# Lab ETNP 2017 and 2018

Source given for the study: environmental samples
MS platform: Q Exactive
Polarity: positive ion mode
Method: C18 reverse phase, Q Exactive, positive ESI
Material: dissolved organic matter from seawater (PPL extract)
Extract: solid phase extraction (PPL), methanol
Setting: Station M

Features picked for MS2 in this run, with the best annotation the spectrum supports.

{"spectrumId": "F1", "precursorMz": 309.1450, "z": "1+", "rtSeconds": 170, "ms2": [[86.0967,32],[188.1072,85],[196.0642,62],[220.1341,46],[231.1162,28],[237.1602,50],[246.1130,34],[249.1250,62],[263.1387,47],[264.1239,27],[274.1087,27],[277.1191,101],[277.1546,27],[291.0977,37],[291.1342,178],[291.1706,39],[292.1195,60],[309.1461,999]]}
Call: Composition C15H21N2O5+; not identified further.
Peak assignments: m/z 309.1461 C15H21N2O5+ precursor | m/z 292.1195 C15H18NO5+ (NH3 lost) | m/z 291.1342 C15H19N2O4+ (H2O lost) | m/z 277.1191 C14H17N2O4+ (CH4O lost) | m/z 274.1087 C15H16NO4+ (H2O + NH3 lost) | m/z 264.1239 C14H18NO4+ (CH3NO lost) | m/z 263.1387 C14H19N2O3+ (CH2O2 lost) | m/z 246.1130 C14H16NO3+ (CH5NO2 lost) | m/z 237.1602 C13H21N2O2+ (C2O3 lost) | m/z 220.1341 C13H18NO2+ (C2H3NO3 lost) | m/z 196.0642 C12H8N2O+• | m/z 188.1072 C12H14NO+ | m/z 86.0967 C5H12N+

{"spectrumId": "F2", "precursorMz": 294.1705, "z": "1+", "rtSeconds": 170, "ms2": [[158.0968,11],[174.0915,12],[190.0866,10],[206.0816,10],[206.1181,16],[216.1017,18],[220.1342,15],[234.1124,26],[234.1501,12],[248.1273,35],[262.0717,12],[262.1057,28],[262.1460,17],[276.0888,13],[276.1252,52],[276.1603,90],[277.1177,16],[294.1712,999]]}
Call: Composition C16H24NO4+; not identified further.
Peak assignments: m/z 294.1712 C16H24NO4+ precursor | m/z 276.1603 C16H22NO3+ (H2O lost) | m/z 234.1501 C14H20NO2+ (C2H4O2 lost) | m/z 234.1124 C13H16NO3+ (C3H8O lost) | m/z 220.1342 C13H18NO2+ (C3H6O2 lost) | m/z 216.1017 C13H14NO2+ (C3H10O2 lost) | m/z 206.1181 C12H16NO2+ (C4H8O2 lost) | m/z 206.0816 C11H12NO3+ (C5H12O lost) | m/z 190.0866 C11H12NO2+ | m/z 174.0915 C11H12NO+ | m/z 158.0968 C11H12N+

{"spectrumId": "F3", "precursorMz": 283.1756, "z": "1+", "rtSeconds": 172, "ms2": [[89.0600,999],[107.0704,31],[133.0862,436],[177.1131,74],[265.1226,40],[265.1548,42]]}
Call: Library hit: Hexaethylene glycol; C12H26O7; [M+H]+; OCCOCCOCCOCCOCCOCCO. Regioisomers cannot be ruled out by MS2. Compound class: Organic oxygen compounds > Organooxygen compounds.
Peak assignments: m/z 177.1131 C8H17O4+ | m/z 133.0862 C6H13O3+ | m/z 89.0600 C4H9O2+

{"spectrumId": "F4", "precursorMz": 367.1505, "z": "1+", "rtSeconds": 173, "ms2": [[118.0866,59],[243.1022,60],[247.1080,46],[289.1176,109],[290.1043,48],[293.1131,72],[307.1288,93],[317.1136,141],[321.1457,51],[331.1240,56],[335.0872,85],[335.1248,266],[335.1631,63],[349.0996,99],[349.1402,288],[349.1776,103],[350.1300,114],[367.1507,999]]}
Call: Composition C17H23N2O7+; not identified further.
Peak assignments: m/z 367.1507 C17H23N2O7+ precursor | m/z 349.1402 C17H21N2O6+ (H2O lost) | m/z 335.1248 C16H19N2O6+ (CH4O lost) | m/z 321.1457 C16H21N2O5+ (CH2O2 lost) | m/z 317.1136 C16H17N2O5+ (CH6O2 lost) | m/z 307.1288 C15H19N2O5+ (C2H4O2 lost) | m/z 293.1131 C14H17N2O5+ (C3H6O2 lost) | m/z 247.1080 C13H15N2O3+ | m/z 243.1022 C15H15O3+ | m/z 118.0866 C5H12NO2+

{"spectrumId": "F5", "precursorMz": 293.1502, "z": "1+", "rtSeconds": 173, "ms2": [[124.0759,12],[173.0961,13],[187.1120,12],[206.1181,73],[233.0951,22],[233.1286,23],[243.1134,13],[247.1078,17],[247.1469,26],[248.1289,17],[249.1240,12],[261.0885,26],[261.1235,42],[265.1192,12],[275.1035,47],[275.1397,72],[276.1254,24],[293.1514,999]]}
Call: Composition C15H21N2O4+; not identified further.
Chance of each structure for C15H20N2O4 [M+H]+: Epiderstatin, CC1CC(C)C(O)=NC1=CC(=O)CC1CC(=O)N=C(O)C1, p=0.06 | Bripiodionen, CC(C)C1OC(=C2C(=O)C(CC(N)=O)N=C2O)C=CC1C, p=0.05 | none of these, p=0.89
Peak assignments: m/z 293.1514 C15H21N2O4+ precursor | m/z 275.1397 C15H19N2O3+ (H2O lost) | m/z 265.1192 C13H17N2O4+ (C2H4 lost) | m/z 261.1235 C14H17N2O3+ (CH4O lost) | m/z 249.1240 C13H17N2O3+ (C2H4O lost) | m/z 248.1289 C14H18NO3+ (CH3NO lost) | m/z 247.1078 C13H15N2O3+ (C2H6O lost) | m/z 243.1134 C14H15N2O2+ (CH6O2 lost) | m/z 233.1286 C13H17N2O2+ (C2H4O2 lost) | m/z 206.1181 C12H16NO2+ (C3H5NO2 lost) | m/z 187.1120 C13H15O+ | m/z 173.0961 C12H13O+ | m/z 124.0759 C7H10NO+

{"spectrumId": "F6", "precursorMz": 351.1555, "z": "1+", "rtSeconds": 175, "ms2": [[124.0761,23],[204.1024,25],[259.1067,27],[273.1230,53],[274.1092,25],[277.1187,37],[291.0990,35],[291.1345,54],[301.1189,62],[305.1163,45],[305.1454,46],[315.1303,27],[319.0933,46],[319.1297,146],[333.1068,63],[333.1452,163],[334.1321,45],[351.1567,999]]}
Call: Composition C17H23N2O6+; not identified further.
Peak assignments: m/z 351.1567 C17H23N2O6+ precursor | m/z 333.1452 C17H21N2O5+ (H2O lost) | m/z 319.1297 C16H19N2O5+ (CH4O lost) | m/z 301.1189 C16H17N2O4+ (CH6O2 lost) | m/z 291.1345 C15H19N2O4+ (C2H4O2 lost) | m/z 291.0990 C14H15N2O5+ (C3H8O lost) | m/z 277.1187 C14H17N2O4+ (C3H6O2 lost) | m/z 273.1230 C15H17N2O3+ (C2H6O3 lost) | m/z 204.1024 C12H14NO2+ | m/z 124.0761 C7H10NO+

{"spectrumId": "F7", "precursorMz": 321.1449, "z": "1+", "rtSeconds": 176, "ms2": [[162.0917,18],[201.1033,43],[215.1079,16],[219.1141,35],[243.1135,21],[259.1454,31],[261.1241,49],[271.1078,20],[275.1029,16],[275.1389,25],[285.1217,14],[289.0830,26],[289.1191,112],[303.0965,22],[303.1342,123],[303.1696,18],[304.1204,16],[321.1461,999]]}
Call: Composition C16H21N2O5+; not identified further.
Peak assignments: m/z 321.1461 C16H21N2O5+ precursor | m/z 303.1342 C16H19N2O4+ (H2O lost) | m/z 289.1191 C15H17N2O4+ (CH4O lost) | m/z 275.1389 C15H19N2O3+ (CH2O2 lost) | m/z 275.1029 C14H15N2O4+ (C2H6O lost) | m/z 271.1078 C15H15N2O3+ (CH6O2 lost) | m/z 261.1241 C14H17N2O3+ (C2H4O2 lost) | m/z 259.1454 C15H19N2O2+ (CH2O3 lost) | m/z 243.1135 C14H15N2O2+ (C2H6O3 lost) | m/z 219.1141 C12H15N2O2+ | m/z 215.1079 C14H15O2+ | m/z 201.1033 C12H13N2O+ | m/z 162.0917 C10H12NO+

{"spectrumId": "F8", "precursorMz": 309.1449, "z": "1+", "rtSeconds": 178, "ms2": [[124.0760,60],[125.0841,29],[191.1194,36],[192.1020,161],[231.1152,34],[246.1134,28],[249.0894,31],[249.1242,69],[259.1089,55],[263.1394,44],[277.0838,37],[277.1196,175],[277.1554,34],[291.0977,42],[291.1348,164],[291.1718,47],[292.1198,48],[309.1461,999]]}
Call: Composition C15H21N2O5+; not identified further.
Peak assignments: m/z 309.1461 C15H21N2O5+ precursor | m/z 291.1348 C15H19N2O4+ (H2O lost) | m/z 277.1196 C14H17N2O4+ (CH4O lost) | m/z 263.1394 C14H19N2O3+ (CH2O2 lost) | m/z 259.1089 C14H15N2O3+ (CH6O2 lost) | m/z 249.1242 C13H17N2O3+ (C2H4O2 lost) | m/z 246.1134 C14H16NO3+ (CH5NO2 lost) | m/z 192.1020 C11H14NO2+ | m/z 124.0760 C7H10NO+

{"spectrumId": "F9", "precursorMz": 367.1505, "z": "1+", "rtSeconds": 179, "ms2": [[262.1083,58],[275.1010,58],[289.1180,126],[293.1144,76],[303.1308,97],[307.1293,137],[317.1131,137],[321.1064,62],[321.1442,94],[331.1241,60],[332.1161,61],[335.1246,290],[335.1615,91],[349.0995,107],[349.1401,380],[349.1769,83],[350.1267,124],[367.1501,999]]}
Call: Composition C17H23N2O7+; not identified further.
Peak assignments: m/z 367.1501 C17H23N2O7+ precursor | m/z 349.1401 C17H21N2O6+ (H2O lost) | m/z 335.1246 C16H19N2O6+ (CH4O lost) | m/z 321.1442 C16H21N2O5+ (CH2O2 lost) | m/z 317.1131 C16H17N2O5+ (CH6O2 lost) | m/z 307.1293 C15H19N2O5+ (C2H4O2 lost) | m/z 303.1308 C13H21NO7+• | m/z 293.1144 C14H17N2O5+ (C3H6O2 lost) | m/z 289.1180 C15H17N2O4+ (C2H6O3 lost) | m/z 275.1010 C11H17NO7+• | m/z 262.1083 C14H16NO4+

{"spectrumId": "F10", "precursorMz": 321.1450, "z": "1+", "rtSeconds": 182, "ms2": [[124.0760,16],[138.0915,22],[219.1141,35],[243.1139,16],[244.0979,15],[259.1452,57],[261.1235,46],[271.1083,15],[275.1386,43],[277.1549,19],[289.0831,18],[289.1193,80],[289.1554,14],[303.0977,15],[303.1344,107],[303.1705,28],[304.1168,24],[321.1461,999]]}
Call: Composition C16H21N2O5+; not identified further.
Peak assignments: m/z 321.1461 C16H21N2O5+ precursor | m/z 303.1344 C16H19N2O4+ (H2O lost) | m/z 289.1193 C15H17N2O4+ (CH4O lost) | m/z 277.1549 C15H21N2O3+ (CO2 lost) | m/z 275.1386 C15H19N2O3+ (CH2O2 lost) | m/z 271.1083 C15H15N2O3+ (CH6O2 lost) | m/z 261.1235 C14H17N2O3+ (C2H4O2 lost) | m/z 259.1452 C15H19N2O2+ (CH2O3 lost) | m/z 244.0979 C14H14NO3+ (C2H7NO2 lost) | m/z 243.1139 C14H15N2O2+ (C2H6O3 lost) | m/z 219.1141 C12H15N2O2+ | m/z 138.0915 C8H12NO+ | m/z 124.0760 C7H10NO+

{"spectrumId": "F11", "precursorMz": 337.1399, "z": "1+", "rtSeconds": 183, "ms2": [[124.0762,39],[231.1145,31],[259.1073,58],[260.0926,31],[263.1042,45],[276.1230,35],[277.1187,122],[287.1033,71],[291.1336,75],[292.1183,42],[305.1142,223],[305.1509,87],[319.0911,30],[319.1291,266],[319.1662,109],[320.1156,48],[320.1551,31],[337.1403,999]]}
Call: Tentative composition C16H21N2O6+.
Peak assignments: m/z 337.1403 C16H21N2O6+ precursor | m/z 319.1291 C16H19N2O5+ (H2O lost) | m/z 305.1142 C15H17N2O5+ (CH4O lost) | m/z 292.1183 C15H18NO5+ (CH3NO lost) | m/z 291.1336 C15H19N2O4+ (CH2O2 lost) | m/z 287.1033 C15H15N2O4+ (CH6O2 lost) | m/z 277.1187 C14H17N2O4+ (C2H4O2 lost) | m/z 276.1230 C15H18NO4+ (CH3NO2 lost) | m/z 260.0926 C14H14NO4+ (C2H7NO2 lost) | m/z 259.1073 C14H15N2O3+ (C2H6O3 lost) | m/z 124.0762 C7H10NO+

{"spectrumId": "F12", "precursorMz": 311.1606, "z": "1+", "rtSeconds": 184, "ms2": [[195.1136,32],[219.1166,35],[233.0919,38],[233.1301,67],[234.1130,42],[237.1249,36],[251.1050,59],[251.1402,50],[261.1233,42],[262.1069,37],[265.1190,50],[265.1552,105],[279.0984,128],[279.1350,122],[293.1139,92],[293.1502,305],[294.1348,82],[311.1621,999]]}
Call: Composition C15H23N2O5+; not identified further.
Peak assignments: m/z 311.1621 C15H23N2O5+ precursor | m/z 294.1348 C15H20NO5+ (NH3 lost) | m/z 293.1502 C15H21N2O4+ (H2O lost) | m/z 279.1350 C14H19N2O4+ (CH4O lost) | m/z 265.1552 C14H21N2O3+ (CH2O2 lost) | m/z 265.1190 C13H17N2O4+ (C2H6O lost) | m/z 262.1069 C14H16NO4+ (CH7NO lost) | m/z 261.1233 C14H17N2O3+ (CH6O2 lost) | m/z 251.1402 C13H19N2O3+ (C2H4O2 lost) | m/z 234.1130 C13H16NO3+ (C2H7NO2 lost) | m/z 233.0919 C12H13N2O3+ (C3H10O2 lost) | m/z 195.1136 C10H15N2O2+

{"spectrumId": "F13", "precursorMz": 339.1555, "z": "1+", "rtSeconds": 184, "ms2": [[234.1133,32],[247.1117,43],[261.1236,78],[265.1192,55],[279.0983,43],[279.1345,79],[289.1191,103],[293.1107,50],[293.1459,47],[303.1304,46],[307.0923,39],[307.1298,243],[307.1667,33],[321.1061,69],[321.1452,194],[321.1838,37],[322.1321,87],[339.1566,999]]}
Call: Composition C16H23N2O6+; not identified further.
Chance of each structure for C16H22N2O6 [M+H]+: Pyriferine b, C=C1CCC(OC)C(=O)C1=C(O)C1(C)NC(=O)CCC(N)C(=O)O1, p=0.12 | none of these, p=0.88
Peak assignments: m/z 339.1566 C16H23N2O6+ precursor | m/z 321.1452 C16H21N2O5+ (H2O lost) | m/z 307.1298 C15H19N2O5+ (CH4O lost) | m/z 289.1191 C15H17N2O4+ (CH6O2 lost) | m/z 279.1345 C14H19N2O4+ (C2H4O2 lost) | m/z 279.0983 C13H15N2O5+ (C3H8O lost) | m/z 265.1192 C13H17N2O4+ (C3H6O2 lost) | m/z 261.1236 C14H17N2O3+ (C2H6O3 lost) | m/z 234.1133 C13H16NO3+

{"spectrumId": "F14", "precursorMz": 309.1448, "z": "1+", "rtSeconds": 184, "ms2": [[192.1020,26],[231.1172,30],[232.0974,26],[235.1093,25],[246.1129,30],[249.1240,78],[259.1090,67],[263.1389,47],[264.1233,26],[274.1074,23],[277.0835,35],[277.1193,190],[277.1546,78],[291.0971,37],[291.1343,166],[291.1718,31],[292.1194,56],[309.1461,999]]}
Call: Composition C15H21N2O5+; not identified further.
Peak assignments: m/z 309.1461 C15H21N2O5+ precursor | m/z 292.1194 C15H18NO5+ (NH3 lost) | m/z 291.1343 C15H19N2O4+ (H2O lost) | m/z 277.1193 C14H17N2O4+ (CH4O lost) | m/z 274.1074 C15H16NO4+ (H2O + NH3 lost) | m/z 264.1233 C14H18NO4+ (CH3NO lost) | m/z 263.1389 C14H19N2O3+ (CH2O2 lost) | m/z 259.1090 C14H15N2O3+ (CH6O2 lost) | m/z 249.1240 C13H17N2O3+ (C2H4O2 lost) | m/z 246.1129 C14H16NO3+ (CH5NO2 lost) | m/z 232.0974 C13H14NO3+ (C2H7NO2 lost) | m/z 192.1020 C11H14NO2+

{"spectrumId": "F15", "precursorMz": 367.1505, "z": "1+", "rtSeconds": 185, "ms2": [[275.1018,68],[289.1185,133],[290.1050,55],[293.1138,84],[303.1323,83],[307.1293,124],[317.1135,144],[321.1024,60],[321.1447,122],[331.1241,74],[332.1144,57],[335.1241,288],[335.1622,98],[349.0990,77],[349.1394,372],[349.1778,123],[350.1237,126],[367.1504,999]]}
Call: Composition C17H23N2O7+; not identified further.
Peak assignments: m/z 367.1504 C17H23N2O7+ precursor | m/z 350.1237 C17H20NO7+ (NH3 lost) | m/z 349.1394 C17H21N2O6+ (H2O lost) | m/z 335.1241 C16H19N2O6+ (CH4O lost) | m/z 332.1144 C17H18NO6+ (H2O + NH3 lost) | m/z 321.1447 C16H21N2O5+ (CH2O2 lost) | m/z 317.1135 C16H17N2O5+ (CH6O2 lost) | m/z 307.1293 C15H19N2O5+ (C2H4O2 lost) | m/z 303.1323 C13H21NO7+• | m/z 293.1138 C14H17N2O5+ (C3H6O2 lost) | m/z 289.1185 C15H17N2O4+ (C2H6O3 lost)

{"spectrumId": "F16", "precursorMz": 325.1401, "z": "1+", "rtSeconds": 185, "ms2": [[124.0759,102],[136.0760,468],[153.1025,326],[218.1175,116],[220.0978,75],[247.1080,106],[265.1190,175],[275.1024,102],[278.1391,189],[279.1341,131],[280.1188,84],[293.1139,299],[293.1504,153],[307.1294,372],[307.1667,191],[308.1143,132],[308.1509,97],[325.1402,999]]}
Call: Composition C15H21N2O6+; not identified further.
Peak assignments: m/z 325.1402 C15H21N2O6+ precursor | m/z 308.1143 C15H18NO6+ (NH3 lost) | m/z 307.1294 C15H19N2O5+ (H2O lost) | m/z 293.1139 C14H17N2O5+ (CH4O lost) | m/z 280.1188 C14H18NO5+ (CH3NO lost) | m/z 279.1341 C14H19N2O4+ (CH2O2 lost) | m/z 275.1024 C14H15N2O4+ (CH6O2 lost) | m/z 265.1190 C13H17N2O4+ (C2H4O2 lost) | m/z 247.1080 C13H15N2O3+ (C2H6O3 lost) | m/z 220.0978 C12H14NO3+ | m/z 218.1175 C13H16NO2+ | m/z 153.1025 C8H13N2O+ | m/z 136.0760 C8H10NO+ | m/z 124.0759 C7H10NO+

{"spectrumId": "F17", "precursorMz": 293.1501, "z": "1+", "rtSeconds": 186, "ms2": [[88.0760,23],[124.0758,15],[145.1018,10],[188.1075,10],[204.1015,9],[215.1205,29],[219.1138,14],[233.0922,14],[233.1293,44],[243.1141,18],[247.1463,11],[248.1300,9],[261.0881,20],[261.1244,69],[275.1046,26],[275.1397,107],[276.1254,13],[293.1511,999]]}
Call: Tentative composition C15H21N2O4+. May be an in-source fragment.
Peak assignments: m/z 293.1511 C15H21N2O4+ precursor | m/z 275.1397 C15H19N2O3+ (H2O lost) | m/z 261.1244 C14H17N2O3+ (CH4O lost) | m/z 243.1141 C14H15N2O2+ (CH6O2 lost) | m/z 233.1293 C13H17N2O2+ (C2H4O2 lost) | m/z 233.0922 C12H13N2O3+ (C3H8O lost) | m/z 219.1138 C12H15N2O2+ (C3H6O2 lost) | m/z 204.1015 C12H14NO2+ (C3H7NO2 lost) | m/z 188.1075 C12H14NO+ | m/z 145.1018 C11H13+ | m/z 124.0758 C7H10NO+ | m/z 88.0760 C4H10NO+

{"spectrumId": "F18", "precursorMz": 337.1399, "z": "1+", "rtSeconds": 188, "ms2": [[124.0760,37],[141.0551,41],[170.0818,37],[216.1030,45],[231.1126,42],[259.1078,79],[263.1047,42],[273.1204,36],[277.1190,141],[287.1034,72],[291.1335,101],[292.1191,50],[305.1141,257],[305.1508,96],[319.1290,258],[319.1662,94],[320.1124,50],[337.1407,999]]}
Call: Tentative composition C16H21N2O6+.
Peak assignments: m/z 337.1407 C16H21N2O6+ precursor | m/z 320.1124 C16H18NO6+ (NH3 lost) | m/z 319.1290 C16H19N2O5+ (H2O lost) | m/z 305.1141 C15H17N2O5+ (CH4O lost) | m/z 292.1191 C15H18NO5+ (CH3NO lost) | m/z 291.1335 C15H19N2O4+ (CH2O2 lost) | m/z 287.1034 C15H15N2O4+ (CH6O2 lost) | m/z 277.1190 C14H17N2O4+ (C2H4O2 lost) | m/z 273.1204 C12H19NO6+• | m/z 259.1078 C14H15N2O3+ (C2H6O3 lost) | m/z 231.1126 C13H15N2O2+ | m/z 216.1030 C13H14NO2+ | m/z 170.0818 C8H12NO3+ | m/z 141.0551 C7H9O3+ | m/z 124.0760 C7H10NO+

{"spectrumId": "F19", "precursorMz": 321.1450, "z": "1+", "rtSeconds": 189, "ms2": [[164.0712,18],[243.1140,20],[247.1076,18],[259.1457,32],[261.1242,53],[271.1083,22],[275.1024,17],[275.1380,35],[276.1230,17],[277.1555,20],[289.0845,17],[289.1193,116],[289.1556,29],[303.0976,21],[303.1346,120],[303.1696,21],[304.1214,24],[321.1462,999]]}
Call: Composition C16H21N2O5+; not identified further.
Peak assignments: m/z 321.1462 C16H21N2O5+ precursor | m/z 303.1346 C16H19N2O4+ (H2O lost) | m/z 289.1193 C15H17N2O4+ (CH4O lost) | m/z 277.1555 C15H21N2O3+ (CO2 lost) | m/z 276.1230 C15H18NO4+ (CH3NO lost) | m/z 275.1024 C14H15N2O4+ (C2H6O lost) | m/z 271.1083 C15H15N2O3+ (CH6O2 lost) | m/z 261.1242 C14H17N2O3+ (C2H4O2 lost) | m/z 247.1076 C13H15N2O3+ (C3H6O2 lost) | m/z 243.1140 C14H15N2O2+ (C2H6O3 lost) | m/z 164.0712 C9H10NO2+

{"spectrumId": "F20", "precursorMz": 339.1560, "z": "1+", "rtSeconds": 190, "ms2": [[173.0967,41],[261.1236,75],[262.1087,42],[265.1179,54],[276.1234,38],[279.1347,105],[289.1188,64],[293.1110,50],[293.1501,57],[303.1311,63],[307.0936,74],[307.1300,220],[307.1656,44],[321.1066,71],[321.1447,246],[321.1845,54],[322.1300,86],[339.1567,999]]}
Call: Composition C16H23N2O6+; not identified further.
Peak assignments: m/z 339.1567 C16H23N2O6+ precursor | m/z 322.1300 C16H20NO6+ (NH3 lost) | m/z 321.1447 C16H21N2O5+ (H2O lost) | m/z 307.1300 C15H19N2O5+ (CH4O lost) | m/z 293.1501 C15H21N2O4+ (CH2O2 lost) | m/z 289.1188 C15H17N2O4+ (CH6O2 lost) | m/z 279.1347 C14H19N2O4+ (C2H4O2 lost) | m/z 276.1234 C15H18NO4+ (CH5NO2 lost) | m/z 265.1179 C13H17N2O4+ (C3H6O2 lost) | m/z 262.1087 C14H16NO4+ (C2H7NO2 lost) | m/z 261.1236 C14H17N2O3+ (C2H6O3 lost) | m/z 173.0967 C12H13O+

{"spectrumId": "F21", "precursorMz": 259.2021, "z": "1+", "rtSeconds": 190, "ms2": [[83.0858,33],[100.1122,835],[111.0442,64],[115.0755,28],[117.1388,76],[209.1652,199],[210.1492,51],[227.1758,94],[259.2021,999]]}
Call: Likely formula C13H26N2O3 ([M+H]+, ion C13H27N2O3+). Likely class: Fatty Acyls.
Chance of each structure for C13H26N2O3 [M+H]+: methyl 6-(6-aminohexylamino)-6-oxohexanoate, COC(=O)CCCCC(=O)NCCCCCCN, p=0.45 | 7-(6-aminohexylamino)-7-oxoheptanoic acid, NCCCCCCNC(=O)CCCCCC(=O)O, p=0.18 | none of these, p=0.37
Peak assignments: m/z 259.2021 C13H27N2O3+ precursor | m/z 227.1758 C12H23N2O2+ (CH4O lost) | m/z 210.1492 C12H20NO2+ (CH7NO lost) | m/z 209.1652 C12H21N2O+ (CH6O2 lost) | m/z 117.1388 C6H17N2+ | m/z 111.0442 C6H7O2+ | m/z 100.1122 C6H14N+ | m/z 83.0858 C6H11+

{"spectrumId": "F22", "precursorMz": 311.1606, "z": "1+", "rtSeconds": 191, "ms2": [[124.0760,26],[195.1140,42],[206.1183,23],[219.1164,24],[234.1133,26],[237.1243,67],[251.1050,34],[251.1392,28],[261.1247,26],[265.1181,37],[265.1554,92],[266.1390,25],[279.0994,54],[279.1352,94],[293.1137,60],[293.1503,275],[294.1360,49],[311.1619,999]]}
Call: Composition C15H23N2O5+; not identified further.
Chance of each structure for C15H22N2O5 [M+H]+: CC12C(=O)N(C(CCCN)C(=O)O)C(=O)C1(C)C1CCC2O1, p=0.19 | CC12C(=O)N(CCCC(N)C(=O)O)C(=O)C1(C)C1CCC2O1, p=0.04 | none of these, p=0.77
Peak assignments: m/z 311.1619 C15H23N2O5+ precursor | m/z 293.1503 C15H21N2O4+ (H2O lost) | m/z 279.1352 C14H19N2O4+ (CH4O lost) | m/z 266.1390 C14H20NO4+ (CH3NO lost) | m/z 265.1554 C14H21N2O3+ (CH2O2 lost) | m/z 265.1181 C13H17N2O4+ (C2H6O lost) | m/z 261.1247 C14H17N2O3+ (CH6O2 lost) | m/z 251.1392 C13H19N2O3+ (C2H4O2 lost) | m/z 237.1243 C12H17N2O3+ (C3H6O2 lost) | m/z 234.1133 C13H16NO3+ (C2H7NO2 lost) | m/z 206.1183 C12H16NO2+ | m/z 195.1140 C10H15N2O2+ | m/z 124.0760 C7H10NO+

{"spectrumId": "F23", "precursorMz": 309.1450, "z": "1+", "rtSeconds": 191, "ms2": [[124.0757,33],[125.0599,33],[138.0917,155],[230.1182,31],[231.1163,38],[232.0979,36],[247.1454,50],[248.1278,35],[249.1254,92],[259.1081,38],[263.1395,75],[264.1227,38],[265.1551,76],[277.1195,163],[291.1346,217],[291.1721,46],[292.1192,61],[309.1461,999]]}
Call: Composition C15H21N2O5+; not identified further.
Peak assignments: m/z 309.1461 C15H21N2O5+ precursor | m/z 292.1192 C15H18NO5+ (NH3 lost) | m/z 291.1346 C15H19N2O4+ (H2O lost) | m/z 277.1195 C14H17N2O4+ (CH4O lost) | m/z 265.1551 C14H21N2O3+ (CO2 lost) | m/z 264.1227 C14H18NO4+ (CH3NO lost) | m/z 263.1395 C14H19N2O3+ (CH2O2 lost) | m/z 259.1081 C14H15N2O3+ (CH6O2 lost) | m/z 248.1278 C14H18NO3+ (CH3NO2 lost) | m/z 247.1454 C14H19N2O2+ (CH2O3 lost) | m/z 232.0979 C13H14NO3+ (C2H7NO2 lost) | m/z 230.1182 C14H16NO2+ (CH5NO3 lost) | m/z 138.0917 C8H12NO+ | m/z 125.0599 C7H9O2+ | m/z 124.0757 C7H10NO+

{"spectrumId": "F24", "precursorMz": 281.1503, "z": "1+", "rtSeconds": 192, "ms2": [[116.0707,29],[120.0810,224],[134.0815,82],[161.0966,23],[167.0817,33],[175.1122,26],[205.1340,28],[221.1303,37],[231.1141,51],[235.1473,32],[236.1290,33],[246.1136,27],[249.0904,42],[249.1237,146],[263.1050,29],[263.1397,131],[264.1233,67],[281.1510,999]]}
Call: Composition C14H21N2O4+; not identified further. Likely class: Carboxylic acids and derivatives.
Peak assignments: m/z 281.1510 C14H21N2O4+ precursor | m/z 264.1233 C14H18NO4+ (NH3 lost) | m/z 263.1397 C14H19N2O3+ (H2O lost) | m/z 249.1237 C13H17N2O3+ (CH4O lost) | m/z 246.1136 C14H16NO3+ (H2O + NH3 lost) | m/z 236.1290 C13H18NO3+ (CH3NO lost) | m/z 231.1141 C13H15N2O2+ (CH6O2 lost) | m/z 205.1340 C12H17N2O+ (C2H4O3 lost) | m/z 175.1122 C12H15O+ | m/z 167.0817 C8H11N2O2+ | m/z 161.0966 C11H13O+ | m/z 134.0815 C5H12NO3+ | m/z 120.0810 C8H10N+ | m/z 116.0707 C5H10NO2+

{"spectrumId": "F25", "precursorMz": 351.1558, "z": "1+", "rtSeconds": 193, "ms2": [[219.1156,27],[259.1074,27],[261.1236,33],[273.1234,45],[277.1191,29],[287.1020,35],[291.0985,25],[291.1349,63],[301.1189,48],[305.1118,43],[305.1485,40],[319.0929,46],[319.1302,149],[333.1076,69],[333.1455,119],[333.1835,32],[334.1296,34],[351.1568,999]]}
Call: Composition C17H23N2O6+; not identified further.
Peak assignments: m/z 351.1568 C17H23N2O6+ precursor | m/z 334.1296 C17H20NO6+ (NH3 lost) | m/z 333.1455 C17H21N2O5+ (H2O lost) | m/z 319.1302 C16H19N2O5+ (CH4O lost) | m/z 301.1189 C16H17N2O4+ (CH6O2 lost) | m/z 291.1349 C15H19N2O4+ (C2H4O2 lost) | m/z 291.0985 C14H15N2O5+ (C3H8O lost) | m/z 287.1020 C15H15N2O4+ (C2H8O2 lost) | m/z 277.1191 C14H17N2O4+ (C3H6O2 lost) | m/z 273.1234 C15H17N2O3+ (C2H6O3 lost) | m/z 261.1236 C14H17N2O3+ (C3H6O3 lost) | m/z 259.1074 C14H15N2O3+ (C3H8O3 lost)

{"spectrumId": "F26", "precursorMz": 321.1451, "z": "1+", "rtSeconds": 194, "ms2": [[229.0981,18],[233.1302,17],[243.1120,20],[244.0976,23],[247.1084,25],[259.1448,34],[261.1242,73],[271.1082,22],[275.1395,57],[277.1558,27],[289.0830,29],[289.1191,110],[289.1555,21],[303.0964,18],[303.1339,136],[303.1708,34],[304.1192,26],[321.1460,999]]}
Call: Composition C16H21N2O5+; not identified further.
Peak assignments: m/z 321.1460 C16H21N2O5+ precursor | m/z 304.1192 C16H18NO5+ (NH3 lost) | m/z 303.1339 C16H19N2O4+ (H2O lost) | m/z 289.1191 C15H17N2O4+ (CH4O lost) | m/z 277.1558 C15H21N2O3+ (CO2 lost) | m/z 275.1395 C15H19N2O3+ (CH2O2 lost) | m/z 271.1082 C15H15N2O3+ (CH6O2 lost) | m/z 261.1242 C14H17N2O3+ (C2H4O2 lost) | m/z 259.1448 C15H19N2O2+ (CH2O3 lost) | m/z 247.1084 C13H15N2O3+ (C3H6O2 lost) | m/z 244.0976 C14H14NO3+ (C2H7NO2 lost) | m/z 229.0981 C13H13N2O2+ (C3H8O3 lost)

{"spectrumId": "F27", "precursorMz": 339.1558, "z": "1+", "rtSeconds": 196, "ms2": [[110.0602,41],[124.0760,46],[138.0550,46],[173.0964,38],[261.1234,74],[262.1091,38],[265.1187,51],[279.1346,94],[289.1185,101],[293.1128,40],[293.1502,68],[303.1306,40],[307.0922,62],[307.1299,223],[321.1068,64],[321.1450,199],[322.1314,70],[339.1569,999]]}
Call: Composition C16H23N2O6+; not identified further.
Peak assignments: m/z 339.1569 C16H23N2O6+ precursor | m/z 321.1450 C16H21N2O5+ (H2O lost) | m/z 307.1299 C15H19N2O5+ (CH4O lost) | m/z 293.1502 C15H21N2O4+ (CH2O2 lost) | m/z 293.1128 C14H17N2O5+ (C2H6O lost) | m/z 289.1185 C15H17N2O4+ (CH6O2 lost) | m/z 279.1346 C14H19N2O4+ (C2H4O2 lost) | m/z 265.1187 C13H17N2O4+ (C3H6O2 lost) | m/z 261.1234 C14H17N2O3+ (C2H6O3 lost) | m/z 173.0964 C12H13O+ | m/z 138.0550 C7H8NO2+ | m/z 124.0760 C7H10NO+ | m/z 110.0602 C6H8NO+

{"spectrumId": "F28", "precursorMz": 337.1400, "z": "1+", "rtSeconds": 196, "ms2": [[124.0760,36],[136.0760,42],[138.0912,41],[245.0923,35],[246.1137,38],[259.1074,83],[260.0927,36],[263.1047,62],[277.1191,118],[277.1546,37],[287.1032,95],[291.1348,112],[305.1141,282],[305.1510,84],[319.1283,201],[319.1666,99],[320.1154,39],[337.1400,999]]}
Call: Tentative composition C16H21N2O6+.
Peak assignments: m/z 337.1400 C16H21N2O6+ precursor | m/z 319.1283 C16H19N2O5+ (H2O lost) | m/z 305.1141 C15H17N2O5+ (CH4O lost) | m/z 291.1348 C15H19N2O4+ (CH2O2 lost) | m/z 287.1032 C15H15N2O4+ (CH6O2 lost) | m/z 277.1191 C14H17N2O4+ (C2H4O2 lost) | m/z 260.0927 C14H14NO4+ (C2H7NO2 lost) | m/z 259.1074 C14H15N2O3+ (C2H6O3 lost) | m/z 246.1137 C14H16NO3+ (C2H5NO3 lost) | m/z 245.0923 C13H13N2O3+ (C3H8O3 lost) | m/z 138.0912 C8H12NO+ | m/z 136.0760 C8H10NO+ | m/z 124.0760 C7H10NO+

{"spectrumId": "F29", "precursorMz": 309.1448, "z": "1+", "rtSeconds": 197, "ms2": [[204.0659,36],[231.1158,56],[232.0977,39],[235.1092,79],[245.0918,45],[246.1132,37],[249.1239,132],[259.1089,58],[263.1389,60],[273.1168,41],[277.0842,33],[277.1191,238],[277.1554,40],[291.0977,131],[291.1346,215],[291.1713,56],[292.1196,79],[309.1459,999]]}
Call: Composition C15H21N2O5+; not identified further.
Peak assignments: m/z 309.1459 C15H21N2O5+ precursor | m/z 291.1346 C15H19N2O4+ (H2O lost) | m/z 277.1191 C14H17N2O4+ (CH4O lost) | m/z 263.1389 C14H19N2O3+ (CH2O2 lost) | m/z 259.1089 C14H15N2O3+ (CH6O2 lost) | m/z 249.1239 C13H17N2O3+ (C2H4O2 lost) | m/z 246.1132 C14H16NO3+ (CH5NO2 lost) | m/z 245.0918 C13H13N2O3+ (C2H8O2 lost) | m/z 232.0977 C13H14NO3+ (C2H7NO2 lost) | m/z 204.0659 C11H10NO3+
